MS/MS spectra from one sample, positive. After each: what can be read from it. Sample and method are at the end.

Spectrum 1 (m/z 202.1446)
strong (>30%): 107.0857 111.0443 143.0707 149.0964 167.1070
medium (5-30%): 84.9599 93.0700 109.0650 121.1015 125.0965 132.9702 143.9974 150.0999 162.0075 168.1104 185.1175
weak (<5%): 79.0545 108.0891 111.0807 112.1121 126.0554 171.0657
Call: The ion is C10H20NO3+. Retention time: 132 s.
Peak assignments: 93.0700: C7H9+ loss of C3H11NO3; 107.0857: C8H11+ loss of C2H9NO3; 109.0650: C7H9O+ loss of C3H11NO2; 111.0443: C6H7O2+ loss of C4H13NO; 111.0807: C7H11O+ loss of C3H9NO2; 121.1015: C9H13+ loss of CH7NO3; 125.0965: C8H13O+ loss of C2H7NO2; 143.0707: C7H11O3+ loss of C3H9N; 149.0964: C10H13O+ loss of 2 H2O + NH3; 167.1070: C10H15O2+ loss of H2O + NH3; 185.1175: C10H17O3+ loss of NH3

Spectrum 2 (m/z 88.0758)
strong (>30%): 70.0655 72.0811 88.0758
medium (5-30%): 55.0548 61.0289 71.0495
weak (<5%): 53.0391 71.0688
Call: Ion C4H10NO+, likely [M+H]+ of C4H9NO; structure open. Retention time: 137 s.
Peak assignments: 53.0391: C4H5+ loss of H2O + NH3; 70.0655: C4H8N+ loss of H2O; 71.0495: C4H7O+ loss of NH3; 88.0758: C4H10NO+ precursor
Ranked candidates for C4H9NO [M+H]+: Isobutyramide, CC(C)C(N)=O, p=39%; 3-aminobutan-2-one, CC(=O)C(C)N, p=5%; other, p=56%

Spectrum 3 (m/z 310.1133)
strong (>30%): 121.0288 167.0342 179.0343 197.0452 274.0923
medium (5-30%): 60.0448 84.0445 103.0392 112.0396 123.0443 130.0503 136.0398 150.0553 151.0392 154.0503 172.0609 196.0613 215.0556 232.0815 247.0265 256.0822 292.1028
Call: [M+H]+ of N-acetylneuraminate (C11H19NO9); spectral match. O=C(O)C1(O)CC(O)C(N=C(C)O)C(C(O)C(O)CO)O1 Could also be Aceneuramic acid (CC(=O)NC(C(O)CC(=O)C(=O)O)C(O)C(O)C(O)CO). Belongs to Organic oxygen compounds > Organooxygen compounds. Retention time: 134 s.
Peak assignments: 60.0448: C2H6NO+; 84.0445: C4H6NO+; 103.0392: C4H7O3+; 112.0396: C5H6NO2+ loss of C6H14O7; 121.0288: C7H5O2+ loss of C4H15NO7; 123.0443: C7H7O2+ loss of C4H13NO7; 130.0503: C5H8NO3+ loss of C6H12O6; 136.0398: C7H6NO2+ loss of C4H14O7; 150.0553: C8H8NO2+ loss of C3H12O7; 151.0392: C8H7O3+ loss of C3H13NO6; 154.0503: C7H8NO3+ loss of C4H12O6; 167.0342: C8H7O4+ loss of C3H13NO5; 172.0609: C7H10NO4+ loss of C4H10O5; 179.0343: C9H7O4+ loss of C2H13NO5; 196.0613: C9H10NO4+ loss of C2H10O5; 197.0452: C9H9O5+ loss of C2H11NO4; 215.0556: C9H11O6+ loss of C2H9NO3; 232.0815: C9H14NO6+ loss of C2H6O3; 256.0822: C11H14NO6+ loss of 3 H2O; 274.0923: C11H16NO7+ loss of 2 H2O; 292.1028: C11H18NO8+ loss of H2O

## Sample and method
Species: Mus musculus
Instrument: Q Exactive
This injection: time: 10 weeks; material: blood plasma
Study: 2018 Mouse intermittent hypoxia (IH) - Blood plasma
Keywords: intermittent hypoxia, Blood plasma
Repository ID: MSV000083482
